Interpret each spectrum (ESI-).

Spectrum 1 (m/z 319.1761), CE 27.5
59.014|100% [C2H3O2-]; 71.014|4% [C3H3O2-]; 73.030|2%; 85.029|3%; 101.024|5% [C4H5O3-]; 129.103|2%; 164.072|2%; 277.165|7% [C13H25O6- (loss of C2H2O)]
Result: Ion formula C15H27O7-; adduct and structure open.

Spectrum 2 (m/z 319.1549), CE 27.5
59.014|5% [C2H3O2-]; 69.035|4%; 205.159|3%; 215.144|4% [C15H19O-]; 240.197|2%; 275.202|4%; 276.204|2%; 277.145|100% [C16H21O4- (loss of C2H2O)]; 278.148|9%; 319.156|37% [C18H23O5- (precursor)]
Result: Ion C18H23O5-, likely [M-H]- of C18H24O5; structure open.

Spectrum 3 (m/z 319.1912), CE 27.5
83.050|100% [C5H7O-]; 84.054|2%; 275.202|12% [C18H27O2- (loss of CO2)]; 319.191|67% [C19H27O4- (precursor)]
Result: Ion formula C19H27O4-; adduct and structure open.

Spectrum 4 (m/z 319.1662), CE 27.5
58.030|6% [C2H4NO-]; 59.014|5% [C2H3O2-]; 61.988|4%; 69.035|3% [C4H5O-]; 72.009|5% [C2H2NO2-]; 91.055|22% [C7H7-]; 112.077|3% [C6H10NO-]; 121.066|2%; 129.103|71% [C6H13N2O-]; 147.045|27% [C9H7O2-]; 153.104|4% [C8H13N2O-]; 154.087|12% [C8H12NO2-]; 164.072|62% [C9H10NO2-]; 171.114|53% [C8H15N2O2-]; 218.875|4%; 233.166|31% [C14H21N2O- (loss of C3H2O3)]; 275.177|4% [C16H23N2O2- (loss of CO2)]; 277.155|3%; 301.146|6%; 319.166|100% [C17H23N2O4- (precursor)]
Result: Ion formula C17H23N2O4-; adduct and structure open. Likely class: Carboxylic acids and derivatives.

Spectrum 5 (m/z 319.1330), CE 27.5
58.030|8% [C2H4NO-]; 59.014|83% [C2H3O2-]; 69.997|5%; 70.030|31% [C3H4NO-]; 71.014|4% [C3H3O2-]; 71.050|30% [C4H7O-]; 83.014|9% [C4H3O2-]; 87.056|8% [C3H7N2O-]; 97.041|4% [C4H5N2O-]; 102.056|7% [C4H8NO2-]; 118.033|4% [C4H8NOS-]; 125.024|18% [C6H5O3-]; 128.035|12% [C5H6NO3-]; 128.072|47% [C6H10NO2-]; 129.067|11% [C5H9N2O2-]; 130.033|30% [C5H8NOS-]; 135.045|5% [C8H7O2-]; 137.024|9% [C7H5O3-]; 144.045|5% [C9H6NO-]; 146.046|7% [C5H8NO4-]; 146.082|86% [C6H12NO3-]; 151.004|10%; 153.019|46% [C7H5O4-]; 161.024|8% [C9H5O3-]; 164.012|9%; 165.019|4% [C8H5O4-]; 179.035|4%; 189.069|8%; 199.109|6% [C9H15N2O3-]; 211.092|5% [C10H15N2OS-]; 217.119|21% [C9H17N2O4-]; 229.102|5% [C10H17N2O2S- (loss of C3H6O3)]; 259.112|17% [C11H19N2O3S- (loss of C2H4O2)]; 277.122|100% [C11H21N2O4S- (loss of C2H2O)]; 278.125|7%; 319.133|5% [C13H23N2O5S- (precursor)]
Result: Ion formula C13H23N2O5S-; adduct and structure open. Likely class: Carboxylic acids and derivatives.

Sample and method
Organism listed for the study: Sagittaria trifolia
Mass spectrometer: Q Exactive
Project: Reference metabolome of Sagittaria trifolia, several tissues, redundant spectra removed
